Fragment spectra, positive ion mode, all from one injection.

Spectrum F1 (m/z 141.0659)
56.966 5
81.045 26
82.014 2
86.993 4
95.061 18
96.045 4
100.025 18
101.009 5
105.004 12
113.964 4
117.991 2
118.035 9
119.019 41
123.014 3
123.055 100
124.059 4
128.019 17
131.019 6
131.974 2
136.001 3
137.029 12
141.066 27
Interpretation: Likely formula C6H8N2O2 ([M+H]+, ion C6H9N2O2+). Estimated probability 0.96. It comes off at 0.3 min.
Peaks: 141.066 C6H9N2O2+ (precursor); 123.055 C6H7N2O+ loss of H2O; 95.061 C5H7N2+ loss of CH2O2; 81.045 C4H5N2+ loss of C2H4O2
Chance of each structure for C6H8N2O2 [M+H]+: imidazole propionate, O=C(O)CCc1c[nH]cn1 (47%); 2-(1,2-dihydropyrazin-2-yl)acetic acid, O=C(O)CC1C=NC=CN1 (5%); something else (48%)

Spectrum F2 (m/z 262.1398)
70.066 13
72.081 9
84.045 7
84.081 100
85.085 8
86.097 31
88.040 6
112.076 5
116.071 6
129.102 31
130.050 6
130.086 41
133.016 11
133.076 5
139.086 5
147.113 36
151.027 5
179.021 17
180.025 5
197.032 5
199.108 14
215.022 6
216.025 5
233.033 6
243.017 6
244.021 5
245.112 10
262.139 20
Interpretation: Tentative: Alpha-Aspartyl-lysine (C10H19N3O5, [M+H]+), NCCCCC(NC(=O)C(N)CC(=O)O)C(=O)O, or a close isomer. (Carboxylic acids and derivatives). It comes off at 0.4 min.
Peaks: 262.139 C10H20N3O5+ (precursor); 147.113 C6H15N2O2+; 139.086 C7H11N2O+; 130.086 C6H12NO2+; 129.102 C6H13N2O+; 112.076 C6H10NO+; 88.040 C3H6NO2+; 84.081 C5H10N+

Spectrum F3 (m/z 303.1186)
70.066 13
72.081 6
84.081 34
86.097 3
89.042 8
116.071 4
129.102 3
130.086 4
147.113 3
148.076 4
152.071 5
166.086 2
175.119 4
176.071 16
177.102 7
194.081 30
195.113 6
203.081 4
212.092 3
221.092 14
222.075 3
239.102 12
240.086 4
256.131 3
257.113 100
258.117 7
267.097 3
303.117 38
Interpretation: Likely formula C12H18N2O7 ([M+H]+, ion C12H19N2O7+). Class: Carboxylic acids and derivatives. Estimated probability 0.85. It comes off at 0.4 min.
Peaks: 303.117 C12H19N2O7+ (precursor); 257.113 C11H17N2O5+ loss of CH2O2; 239.102 C11H15N2O4+ loss of CH2O2 + H2O; 221.092 C11H13N2O3+ loss of CH6O4; 203.081 C11H11N2O2+; 195.113 C10H15N2O2+; 194.081 C10H12NO3+; 177.102 C10H13N2O+; 176.071 C10H10NO2+; 152.071 C8H10NO2+; 130.086 C6H12NO2+; 116.071 C5H10NO2+; 84.081 C5H10N+; 72.081 C4H10N+; 70.066 C4H8N+

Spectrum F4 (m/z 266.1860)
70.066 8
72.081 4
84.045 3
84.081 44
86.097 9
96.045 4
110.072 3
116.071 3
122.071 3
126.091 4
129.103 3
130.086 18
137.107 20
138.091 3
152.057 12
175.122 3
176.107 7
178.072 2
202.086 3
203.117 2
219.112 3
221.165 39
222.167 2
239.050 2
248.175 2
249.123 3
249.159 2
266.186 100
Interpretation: Ion formula probably C14H24N3O2+. Estimated probability 0.54. It comes off at 0.4 min.
Peaks: 266.186 C14H24N3O2+ (precursor); 249.159 C14H21N2O2+ loss of NH3; 248.175 C14H22N3O+ loss of H2O; 221.165 C13H21N2O+ loss of CH3NO; 203.117 C12H15N2O+ loss of C2H9NO; 176.107 C11H14NO+ loss of C3H10N2O; 138.091 C8H12NO+; 137.107 C8H13N2+; 130.086 C6H12NO2+; 129.103 C6H13N2O+; 126.091 C7H12NO+; 122.071 C6H8N3+; 116.071 C5H10NO2+; 110.072 C5H8N3+; 96.045 C5H6NO+; 86.097 C5H12N+; 84.081 C5H10N+; 84.045 C4H6NO+; 72.081 C4H10N+; 70.066 C4H8N+

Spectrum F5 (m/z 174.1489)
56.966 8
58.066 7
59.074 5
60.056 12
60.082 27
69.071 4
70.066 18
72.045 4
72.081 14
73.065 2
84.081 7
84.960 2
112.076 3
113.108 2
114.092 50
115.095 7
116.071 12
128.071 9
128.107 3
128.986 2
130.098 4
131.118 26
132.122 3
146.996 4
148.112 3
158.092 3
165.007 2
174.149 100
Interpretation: Ion formula C9H20NO2+; adduct and structure open. Estimated probability 0.99. It comes off at 0.4 min.
Peaks: 174.149 C9H20NO2+ (precursor); 128.107 C7H14NO+ loss of C2H6O; 116.071 C5H10NO2+ loss of C4H10; 114.092 C6H12NO+ loss of C3H8O; 112.076 C6H10NO+ loss of C3H10O; 84.081 C5H10N+ loss of C4H10O2; 73.065 C4H9O+; 72.081 C4H10N+; 72.045 C3H6NO+; 70.066 C4H8N+; 69.071 C5H9+; 60.082 C3H10N+; 58.066 C3H8N+

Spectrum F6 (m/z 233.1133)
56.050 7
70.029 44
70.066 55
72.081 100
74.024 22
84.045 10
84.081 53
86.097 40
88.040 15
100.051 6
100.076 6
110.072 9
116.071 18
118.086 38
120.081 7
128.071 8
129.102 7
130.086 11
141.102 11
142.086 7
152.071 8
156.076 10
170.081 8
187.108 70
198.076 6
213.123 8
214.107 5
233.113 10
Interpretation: Likely formula C9H16N2O5 ([M+H]+, ion C9H17N2O5+). Estimated probability 0.94. It comes off at 0.4 min.
Peaks: 233.113 C9H17N2O5+ (precursor); 198.076 C9H12NO4+ loss of H2O + NH3; 187.108 C8H15N2O3+ loss of CH2O2; 170.081 C8H12NO3+ loss of CH5NO2; 152.071 C8H10NO2+ loss of CH7NO3; 142.086 C7H12NO2+ loss of C2H5NO3; 141.102 C7H13N2O+ loss of C2H4O4; 130.086 C6H12NO2+; 129.102 C6H13N2O+; 128.071 C6H10NO2+; 120.081 C8H10N+; 118.086 C5H12NO2+; 116.071 C5H10NO2+; 100.076 C5H10NO+; 88.040 C3H6NO2+; 86.097 C5H12N+; 84.081 C5H10N+; 84.045 C4H6NO+; 74.024 C2H4NO2+; 72.081 C4H10N+; 70.066 C4H8N+; 70.029 C3H4NO+; 56.050 C3H6N+
Chance of each structure for C9H16N2O5 [M+H]+: CC(C)C(NC(=O)CC(N)C(=O)O)C(=O)O (46%); Aspartyl-Valine, CC(C)C(NC(=O)C(N)CC(=O)O)C(=O)O (17%); something else (37%)

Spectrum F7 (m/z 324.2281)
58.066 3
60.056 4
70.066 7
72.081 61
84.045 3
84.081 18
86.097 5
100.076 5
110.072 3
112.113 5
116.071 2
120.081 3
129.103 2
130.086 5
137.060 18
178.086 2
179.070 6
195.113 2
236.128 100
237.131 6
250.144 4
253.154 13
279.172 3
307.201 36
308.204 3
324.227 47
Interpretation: Likely formula C17H29N3O3 ([M+H]+, ion C17H30N3O3+). Class: Phenols. Estimated probability 0.97. It comes off at 0.5 min.
Peaks: 324.227 C17H30N3O3+ (precursor); 307.201 C17H27N2O3+ loss of NH3; 253.154 C13H21N2O3+ loss of C4H9N; 236.128 C13H18NO3+ loss of C4H12N2; 179.070 C10H11O3+; 137.060 C8H9O2+; 130.086 C6H12NO2+; 112.113 C7H14N+; 100.076 C5H10NO+; 86.097 C5H12N+; 84.081 C5H10N+; 72.081 C4H10N+; 70.066 C4H8N+
Chance of each structure for C17H29N3O3 [M+H]+: COc1cc(CCC(=O)NCCCNCCCCN)ccc1O (in silico) (19%); COc1cc(CCC(=O)NCCCCNCCCN)ccc1O (in silico) (3%); something else (78%)

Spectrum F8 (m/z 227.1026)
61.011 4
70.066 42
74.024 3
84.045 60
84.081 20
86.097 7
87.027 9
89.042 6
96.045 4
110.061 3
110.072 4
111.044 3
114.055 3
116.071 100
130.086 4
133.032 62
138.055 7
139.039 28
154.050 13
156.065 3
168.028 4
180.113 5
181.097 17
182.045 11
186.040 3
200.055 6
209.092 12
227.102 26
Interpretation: Likely formula C10H14N2O4 ([M+H]+, ion C10H15N2O4+). Class: Carboxylic acids and derivatives. Estimated probability 0.93. It comes off at 0.5 min.
Peaks: 227.102 C10H15N2O4+ (precursor); 209.092 C10H13N2O3+ loss of H2O; 182.045 C8H8NO4+ loss of C2H7N; 181.097 C9H13N2O2+ loss of CH2O2; 154.050 C7H8NO3+ loss of C3H7NO; 139.039 C7H7O3+ loss of C3H8N2O; 138.055 C7H8NO2+ loss of C3H7NO2; 116.071 C5H10NO2+; 86.097 C5H12N+; 84.081 C5H10N+; 84.045 C4H6NO+; 70.066 C4H8N+

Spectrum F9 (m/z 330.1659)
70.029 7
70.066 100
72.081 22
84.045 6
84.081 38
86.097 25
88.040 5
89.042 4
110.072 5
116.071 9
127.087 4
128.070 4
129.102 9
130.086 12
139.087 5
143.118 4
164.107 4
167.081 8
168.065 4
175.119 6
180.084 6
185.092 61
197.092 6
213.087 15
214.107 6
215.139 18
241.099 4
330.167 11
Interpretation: Likely formula C14H23N3O6 ([M+H]+, ion C14H24N3O6+). Estimated probability 0.97. It comes off at 0.6 min.
Peaks: 330.167 C14H24N3O6+ (precursor); 215.139 C10H19N2O3+; 214.107 C10H16NO4+; 213.087 C9H13N2O4+; 197.092 C9H13N2O3+; 185.092 C8H13N2O3+; 167.081 C8H11N2O2+; 164.107 C10H14NO+; 139.087 C7H11N2O+; 130.086 C6H12NO2+; 129.102 C6H13N2O+; 127.087 C6H11N2O+; 116.071 C5H10NO2+; 110.072 C5H8N3+; 88.040 C3H6NO2+; 86.097 C5H12N+; 84.081 C5H10N+; 84.045 C4H6NO+; 72.081 C4H10N+; 70.066 C4H8N+; 70.029 C3H4NO+

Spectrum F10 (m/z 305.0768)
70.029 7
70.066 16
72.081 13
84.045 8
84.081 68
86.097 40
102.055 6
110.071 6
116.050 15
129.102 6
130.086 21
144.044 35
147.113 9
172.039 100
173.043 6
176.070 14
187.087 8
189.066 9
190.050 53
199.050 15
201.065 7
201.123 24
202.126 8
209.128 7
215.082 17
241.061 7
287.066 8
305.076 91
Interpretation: Likely formula C14H12N2O6 ([M+H]+, ion C14H13N2O6+). Class: Carboxylic acids and derivatives. Estimated probability 0.98. It comes off at 0.6 min.
Peaks: 305.076 C14H13N2O6+ (precursor); 287.066 C14H11N2O5+ loss of H2O; 241.061 C13H9N2O3+ loss of CH2O2 + H2O; 215.082 C12H11N2O2+ loss of C2H2O4; 199.050 C11H7N2O2+; 190.050 C10H8NO3+; 189.066 C10H9N2O2+; 187.087 C11H11N2O+; 172.039 C10H6NO2+; 144.044 C9H6NO+; 116.050 C8H6N+; 102.055 C4H8NO2+; 84.045 C4H6NO+; 70.066 C4H8N+; 70.029 C3H4NO+

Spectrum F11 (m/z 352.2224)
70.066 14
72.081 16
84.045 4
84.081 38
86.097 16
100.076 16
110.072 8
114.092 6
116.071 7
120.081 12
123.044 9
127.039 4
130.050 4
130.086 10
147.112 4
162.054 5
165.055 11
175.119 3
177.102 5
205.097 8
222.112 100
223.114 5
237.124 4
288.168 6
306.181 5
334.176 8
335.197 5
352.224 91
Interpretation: Likely formula C18H29N3O4 ([M+H]+, ion C18H30N3O4+). Class: Phenols. Estimated probability 0.94. It comes off at 0.7 min.
Peaks: 352.224 C18H30N3O4+ (precursor); 335.197 C18H27N2O4+ loss of NH3; 306.181 C16H24N3O3+ loss of C2H6O; 222.112 C12H16NO3+; 205.097 C11H13N2O2+; 177.102 C10H13N2O+; 165.055 C9H9O3+; 162.054 C9H8NO2+; 130.086 C6H12NO2+; 130.050 C5H8NO3+; 123.044 C7H7O2+; 120.081 C8H10N+; 116.071 C5H10NO2+; 114.092 C6H12NO+; 110.072 C5H8N3+; 100.076 C5H10NO+; 86.097 C5H12N+; 84.081 C5H10N+; 72.081 C4H10N+; 70.066 C4H8N+
Chance of each structure for C18H29N3O4 [M+H]+: CC(=O)NCCCCNCCCNC(=O)CCc1ccc(O)c(O)c1 (in silico) (15%); CC(=O)NCCCNCCCCNC(=O)CCc1ccc(O)c(O)c1 (in silico) (6%); something else (79%)

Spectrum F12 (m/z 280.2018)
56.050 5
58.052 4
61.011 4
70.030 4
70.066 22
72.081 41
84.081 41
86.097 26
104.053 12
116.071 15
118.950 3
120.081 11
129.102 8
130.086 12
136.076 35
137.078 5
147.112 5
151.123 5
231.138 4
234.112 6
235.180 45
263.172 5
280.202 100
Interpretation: Formula C15H25N3O2 ([M+H]+), rings plus double bonds: 5. No structure assigned. It comes off at 0.7 min.
Peaks: 280.202 C15H26N3O2+ (precursor); 235.180 C14H23N2O+ loss of CH3NO; 151.123 C9H15N2+; 136.076 C8H10NO+; 130.086 C6H12NO2+; 129.102 C6H13N2O+; 120.081 C8H10N+; 116.071 C5H10NO2+; 86.097 C5H12N+; 84.081 C5H10N+; 72.081 C4H10N+; 70.066 C4H8N+; 70.030 C3H4NO+; 56.050 C3H6N+

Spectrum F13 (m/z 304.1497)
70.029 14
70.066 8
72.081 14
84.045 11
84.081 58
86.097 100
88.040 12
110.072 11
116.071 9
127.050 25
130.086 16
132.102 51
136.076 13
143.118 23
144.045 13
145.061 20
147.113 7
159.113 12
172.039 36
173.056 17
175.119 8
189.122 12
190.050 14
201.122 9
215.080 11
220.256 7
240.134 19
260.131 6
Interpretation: Likely formula C12H21N3O6 ([M+H]+, ion C12H22N3O6+). Estimated probability 0.96. It comes off at 0.7 min.
Peaks: 240.134 C11H18N3O3+ loss of CH2O2 + H2O; 190.050 C10H8NO3+; 173.056 C6H9N2O4+; 172.039 C10H6NO2+; 159.113 C7H15N2O2+; 147.113 C6H15N2O2+; 145.061 C5H9N2O3+; 144.045 C9H6NO+; 143.118 C7H15N2O+; 136.076 C8H10NO+; 132.102 C6H14NO2+; 130.086 C6H12NO2+; 127.050 C5H7N2O2+; 116.071 C5H10NO2+; 110.072 C5H8N3+; 88.040 C3H6NO2+; 86.097 C5H12N+; 84.081 C5H10N+; 84.045 C4H6NO+; 72.081 C4H10N+; 70.066 C4H8N+; 70.029 C3H4NO+

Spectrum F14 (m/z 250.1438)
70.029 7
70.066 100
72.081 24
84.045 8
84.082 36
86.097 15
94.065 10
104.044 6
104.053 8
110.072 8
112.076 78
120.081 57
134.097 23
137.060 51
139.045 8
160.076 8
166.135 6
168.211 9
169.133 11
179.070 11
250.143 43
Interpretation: Ion formula C14H20NO3+; adduct and structure open. Estimated probability 0.99. It comes off at 0.8 min.
Peaks: 250.143 C14H20NO3+ (precursor); 179.070 C10H11O3+ loss of C4H9N; 160.076 C10H10NO+ loss of C4H10O2; 137.060 C8H9O2+; 134.097 C9H12N+; 120.081 C8H10N+; 112.076 C6H10NO+; 94.065 C6H8N+; 86.097 C5H12N+; 84.082 C5H10N+; 84.045 C4H6NO+; 72.081 C4H10N+; 70.066 C4H8N+; 70.029 C3H4NO+

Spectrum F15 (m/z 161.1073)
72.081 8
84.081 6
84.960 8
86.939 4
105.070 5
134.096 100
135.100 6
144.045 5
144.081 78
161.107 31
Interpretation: Likely formula C10H12N2 ([M+H]+, ion C10H13N2+). Estimated probability 0.85. It comes off at 1.1 min.
Peaks: 161.107 C10H13N2+ (precursor); 144.081 C10H10N+ loss of NH3; 134.096 C9H12N+ loss of HCN; 105.070 C8H9+ loss of C2H4N2; 84.081 C5H10N+ loss of C5H3N; 72.081 C4H10N+ loss of C6H3N

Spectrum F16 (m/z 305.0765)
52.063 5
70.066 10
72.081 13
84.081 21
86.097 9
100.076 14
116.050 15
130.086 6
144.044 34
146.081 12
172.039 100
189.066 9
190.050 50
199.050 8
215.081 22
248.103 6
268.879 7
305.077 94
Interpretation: Likely formula C14H12N2O6 ([M+H]+, ion C14H13N2O6+). Class: Carboxylic acids and derivatives. Estimated probability 0.94. It comes off at 1.2 min.
Peaks: 305.077 C14H13N2O6+ (precursor); 215.081 C12H11N2O2+ loss of C2H2O4; 199.050 C11H7N2O2+; 190.050 C10H8NO3+; 189.066 C10H9N2O2+; 172.039 C10H6NO2+; 144.044 C9H6NO+; 116.050 C8H6N+; 70.066 C4H8N+
Chance of each structure for C14H12N2O6 [M+H]+: 2-(2-oxo-1,2-dihydroquinoline-4-carboxamido)succinic acid, O=C(O)CC(NC(=O)c1cc(O)nc2ccccc12)C(=O)O (29%); something else (71%)

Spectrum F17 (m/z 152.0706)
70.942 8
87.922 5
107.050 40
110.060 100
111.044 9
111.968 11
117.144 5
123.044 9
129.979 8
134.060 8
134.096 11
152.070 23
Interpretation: Ion formula C8H10NO2+; adduct and structure open. Estimated probability 1.00. It comes off at 1.4 min.
Peaks: 152.070 C8H10NO2+ (precursor); 134.060 C8H8NO+ loss of H2O; 123.044 C7H7O2+ loss of CH3N; 111.044 C6H7O2+ loss of C2H3N; 110.060 C6H8NO+ loss of C2H2O; 107.050 C7H7O+ loss of CH3NO

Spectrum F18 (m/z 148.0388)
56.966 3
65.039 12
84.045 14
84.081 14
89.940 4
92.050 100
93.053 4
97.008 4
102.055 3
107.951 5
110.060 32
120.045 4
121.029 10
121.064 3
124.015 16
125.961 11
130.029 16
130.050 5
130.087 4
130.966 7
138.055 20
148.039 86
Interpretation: Ion formula C8H6NO2+; adduct and structure open. Estimated probability 0.99. It comes off at 1.6 min.
Peaks: 148.039 C8H6NO2+ (precursor); 121.029 C7H5O2+ loss of HCN; 120.045 C7H6NO+ loss of CO; 92.050 C6H6N+ loss of C2O2; 65.039 C5H5+ loss of C3HNO2
Chance of each structure for C8H7NO3 [M+H-H2O]+: Formylanthranilic acid, O=CNc1ccccc1C(=O)O (24%); Isatinic acid, Nc1ccccc1C(=O)C(=O)O (3%); something else (73%)

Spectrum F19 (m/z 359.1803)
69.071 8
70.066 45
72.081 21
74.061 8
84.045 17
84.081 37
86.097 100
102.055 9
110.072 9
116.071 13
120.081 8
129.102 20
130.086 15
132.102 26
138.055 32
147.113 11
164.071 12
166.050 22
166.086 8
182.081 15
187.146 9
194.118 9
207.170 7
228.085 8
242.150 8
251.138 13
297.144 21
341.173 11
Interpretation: Ion formula probably C16H27N2O7+. Another ion of the same compound would help confirm this. Estimated probability 0.65. It comes off at 2.2 min.
Peaks: 297.144 C14H21N2O5+ loss of C2H6O2; 207.170 C9H23N2O3+; 194.118 C11H16NO2+; 182.081 C9H12NO3+; 166.086 C9H12NO2+; 166.050 C8H8NO3+; 164.071 C9H10NO2+; 147.113 C6H15N2O2+; 138.055 C7H8NO2+; 132.102 C6H14NO2+; 130.086 C6H12NO2+; 129.102 C6H13N2O+; 120.081 C8H10N+; 116.071 C5H10NO2+; 102.055 C4H8NO2+; 86.097 C5H12N+; 84.081 C5H10N+; 84.045 C4H6NO+; 74.061 C3H8NO+; 72.081 C4H10N+; 70.066 C4H8N+; 69.071 C5H9+

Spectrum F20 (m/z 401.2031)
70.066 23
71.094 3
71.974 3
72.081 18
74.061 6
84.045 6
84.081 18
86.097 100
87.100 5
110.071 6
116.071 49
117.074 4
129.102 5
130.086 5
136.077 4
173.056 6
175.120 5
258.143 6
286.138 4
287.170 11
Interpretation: Likely formula C17H28N4O7 ([M+H]+, ion C17H29N4O7+). Estimated probability 0.97. It comes off at 2.2 min.
Peaks: 175.120 C6H15N4O2+; 173.056 C6H9N2O4+; 136.077 C8H10NO+; 130.086 C6H12NO2+; 129.102 C6H13N2O+; 116.071 C5H10NO2+; 110.071 C5H8N3+; 86.097 C5H12N+; 84.081 C5H10N+; 84.045 C4H6NO+; 74.061 C3H8NO+; 72.081 C4H10N+; 70.066 C4H8N+

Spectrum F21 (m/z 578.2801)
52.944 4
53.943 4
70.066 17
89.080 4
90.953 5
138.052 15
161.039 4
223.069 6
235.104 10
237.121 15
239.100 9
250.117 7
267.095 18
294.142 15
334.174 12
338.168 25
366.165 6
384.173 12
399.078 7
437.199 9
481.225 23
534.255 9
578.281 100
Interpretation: Likely formula C25H41N5O9 ([M+Na]+, ion C25H41N5NaO9+). Estimated probability 0.91. It comes off at 2.2 min.
Peaks: 578.281 C25H41N5NaO9+ (precursor); 384.173 C12H26N5O9+; 267.095 C7H15N4O7+; 250.117 C10H17N3NaO3+; 237.121 C10H18N2NaO3+; 235.104 C7H15N4O5+; 223.069 C8H12N2NaO4+; 138.052 C5H9NNaO2+; 70.066 C4H8N+

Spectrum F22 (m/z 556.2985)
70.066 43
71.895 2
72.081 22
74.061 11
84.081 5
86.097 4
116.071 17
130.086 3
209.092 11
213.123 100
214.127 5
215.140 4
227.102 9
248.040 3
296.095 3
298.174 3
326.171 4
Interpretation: Likely formula C25H41N5O9 ([M+H]+, ion C25H42N5O9+). Class: Polypeptides. Estimated probability 0.98. It comes off at 2.3 min.
Peaks: 227.102 C10H15N2O4+; 213.123 C10H17N2O3+; 209.092 C10H13N2O3+; 116.071 C5H10NO2+; 84.081 C5H10N+; 74.061 C3H8NO+; 72.081 C4H10N+; 70.066 C4H8N+
Chance of each structure for C25H41N5O9 [M+H]+: CC(=O)NC(C(=O)NC(C(=O)NC(C(=O)N1CCCC1C(=O)N1CCCC1C(=O)O)C(C)C)C(C)O)C(C)O (in silico) (20%); something else (80%)

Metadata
Sample origin: Rattus norvegicus
MS platform: Q Exactive
Study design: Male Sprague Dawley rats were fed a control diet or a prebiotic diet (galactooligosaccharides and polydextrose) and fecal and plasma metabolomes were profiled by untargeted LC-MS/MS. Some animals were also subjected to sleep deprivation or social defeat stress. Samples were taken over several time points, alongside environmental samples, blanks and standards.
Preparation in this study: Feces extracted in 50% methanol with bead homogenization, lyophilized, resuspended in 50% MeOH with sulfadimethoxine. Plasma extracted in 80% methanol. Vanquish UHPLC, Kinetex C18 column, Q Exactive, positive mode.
Run details: extract: methanol-water methanol-water (1:1); strain: Sprague Dawley; time: time point 1; latitude and longitude as deposited: 42.06 N, 87.67 W; material: feces; method: C18 reverse phase, positive mode, Q Exactive; treatment: control diet
Dataset: ONR Primary - Stool and Plasma
